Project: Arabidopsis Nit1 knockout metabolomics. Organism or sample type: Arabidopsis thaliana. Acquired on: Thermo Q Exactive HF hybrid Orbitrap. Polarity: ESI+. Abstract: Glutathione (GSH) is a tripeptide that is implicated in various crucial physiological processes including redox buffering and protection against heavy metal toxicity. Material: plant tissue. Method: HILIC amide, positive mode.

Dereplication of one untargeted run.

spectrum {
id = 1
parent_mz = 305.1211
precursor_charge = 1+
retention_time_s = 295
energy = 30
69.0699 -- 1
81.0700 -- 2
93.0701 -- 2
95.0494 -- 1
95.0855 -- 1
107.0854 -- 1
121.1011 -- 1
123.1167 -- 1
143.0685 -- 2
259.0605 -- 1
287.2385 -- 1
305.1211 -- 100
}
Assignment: Ion C11H22NaO8+, likely [M+Na]+ of C11H22O8; structure open. (p = 0.92).
Assigned peaks: 69.0699: C5H9+; 81.0700: C6H9+; 93.0701: C7H9+; 95.0494: C6H7O+; 95.0855: C7H11+; 107.0854: C8H11+ (loss of C3H11NaO8); 121.1011: C9H13+ (loss of C2H9NaO8); 123.1167: C9H15+ (loss of C2H7NaO8); 143.0685: C5H12NaO3+ (loss of C6H10O5); 305.1211: precursor

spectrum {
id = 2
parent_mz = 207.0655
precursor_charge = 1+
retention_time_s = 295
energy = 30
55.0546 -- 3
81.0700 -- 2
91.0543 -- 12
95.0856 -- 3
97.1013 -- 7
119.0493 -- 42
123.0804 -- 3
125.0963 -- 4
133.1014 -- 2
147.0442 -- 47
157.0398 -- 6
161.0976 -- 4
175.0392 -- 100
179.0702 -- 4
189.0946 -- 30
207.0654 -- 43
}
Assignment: Composition C11H11O4+; not identified further. (p = 1.00).
Assigned peaks: 91.0543: C7H7+ (loss of C4H4O4); 119.0493: C8H7O+ (loss of C3H4O3); 147.0442: C9H7O2+ (loss of C2H4O2); 175.0392: C10H7O3+ (loss of CH4O); 179.0702: C10H11O3+ (loss of CO); 207.0654: precursor

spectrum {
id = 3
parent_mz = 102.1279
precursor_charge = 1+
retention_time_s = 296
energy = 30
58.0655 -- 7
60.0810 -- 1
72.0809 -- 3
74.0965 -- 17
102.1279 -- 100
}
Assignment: Ion C6H16N+, likely [M+H]+ of C6H15N; structure open. Class: Organonitrogen compounds. (p = 0.92).
Assigned peaks: 58.0655: C3H8N+ (loss of C3H8); 60.0810: C3H10N+ (loss of C3H6); 72.0809: C4H10N+ (loss of C2H6); 74.0965: C4H12N+ (loss of C2H4); 102.1279: precursor
Candidates for C6H15N [M+H]+, with the chance of each: Triethylamine, CCN(CC)CC (45%); none of these (55%)

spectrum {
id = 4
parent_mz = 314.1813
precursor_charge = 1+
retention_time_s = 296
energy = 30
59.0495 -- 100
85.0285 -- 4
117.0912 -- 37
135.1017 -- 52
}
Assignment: Ion C12H28NO8+, likely [M+NH4]+ of C12H24O8; structure open. (p = 0.99).
Assigned peaks: 59.0495: C3H7O+; 117.0912: C6H13O2+ (loss of C6H15NO6); 135.1017: C6H15O3+ (loss of C6H13NO5)

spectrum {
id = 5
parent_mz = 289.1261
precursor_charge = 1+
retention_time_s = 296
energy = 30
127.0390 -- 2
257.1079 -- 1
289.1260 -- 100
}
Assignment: Ion C11H22NaO7+, likely [M+Na]+ of C11H22O7; structure open. Another ion of the same compound would help confirm this. (p = 0.92).
Assigned peaks: 127.0390: C6H7O3+ (loss of C5H15NaO4); 289.1260: precursor

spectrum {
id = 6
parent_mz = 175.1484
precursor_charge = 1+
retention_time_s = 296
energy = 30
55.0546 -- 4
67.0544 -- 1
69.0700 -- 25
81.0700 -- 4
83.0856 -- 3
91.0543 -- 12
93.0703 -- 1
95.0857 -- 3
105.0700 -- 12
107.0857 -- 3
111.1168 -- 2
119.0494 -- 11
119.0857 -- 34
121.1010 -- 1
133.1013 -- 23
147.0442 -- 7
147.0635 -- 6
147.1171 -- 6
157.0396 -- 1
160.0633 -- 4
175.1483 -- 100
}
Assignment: Composition C13H19+; not identified further. (p = 1.00).
Assigned peaks: 55.0546: C4H7+ (loss of C9H12); 69.0700: C5H9+ (loss of C8H10); 81.0700: C6H9+ (loss of C7H10); 83.0856: C6H11+ (loss of C7H8); 91.0543: C7H7+ (loss of C6H12); 95.0857: C7H11+ (loss of C6H8); 105.0700: C8H9+ (loss of C5H10); 107.0857: C8H11+ (loss of C5H8); 111.1168: C8H15+ (loss of C5H4); 119.0857: C9H11+ (loss of C4H8); 133.1013: C10H13+ (loss of C3H6); 147.1171: C11H15+ (loss of C2H4); 175.1483: precursor

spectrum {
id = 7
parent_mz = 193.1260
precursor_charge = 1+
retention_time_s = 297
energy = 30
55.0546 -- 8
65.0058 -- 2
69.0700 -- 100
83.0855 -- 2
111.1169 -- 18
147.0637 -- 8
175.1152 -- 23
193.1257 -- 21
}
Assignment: Ion C9H21O2S+, likely [M+H]+ of C9H20O2S; structure open. (p = 0.92).
Assigned peaks: 55.0546: C4H7+ (loss of C5H14O2S); 69.0700: C5H9+ (loss of C4H12O2S); 111.1169: C8H15+ (loss of CH6O2S); 175.1152: C9H19OS+ (loss of H2O); 193.1257: precursor
Candidates for C9H20O2S [M+H]+, with the chance of each: C[S+]([O-])CCCCCCCCO (in silico) (9%); CCCCCC(O)CC[S+](C)[O-] (in silico) (4%); none of these (87%)

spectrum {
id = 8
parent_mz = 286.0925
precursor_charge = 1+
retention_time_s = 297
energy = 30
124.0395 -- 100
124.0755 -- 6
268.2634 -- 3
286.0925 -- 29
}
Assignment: Ion C12H16NO7+, likely [M+H]+ of C12H15NO7; structure open. (p = 0.98).
Assigned peaks: 124.0395: C6H6NO2+ (loss of C6H10O5); 124.0755: C7H10NO+ (loss of C5H6O6); 286.0925: precursor
Candidates for C12H15NO7 [M+H]+, with the chance of each: O=CC(O)C(O)C(O)C(O)COC(=O)c1ccncc1 (26%); Buchananine, O=C(OCC1OC(O)C(O)C(O)C1O)c1cccnc1 (6%); none of these (68%)
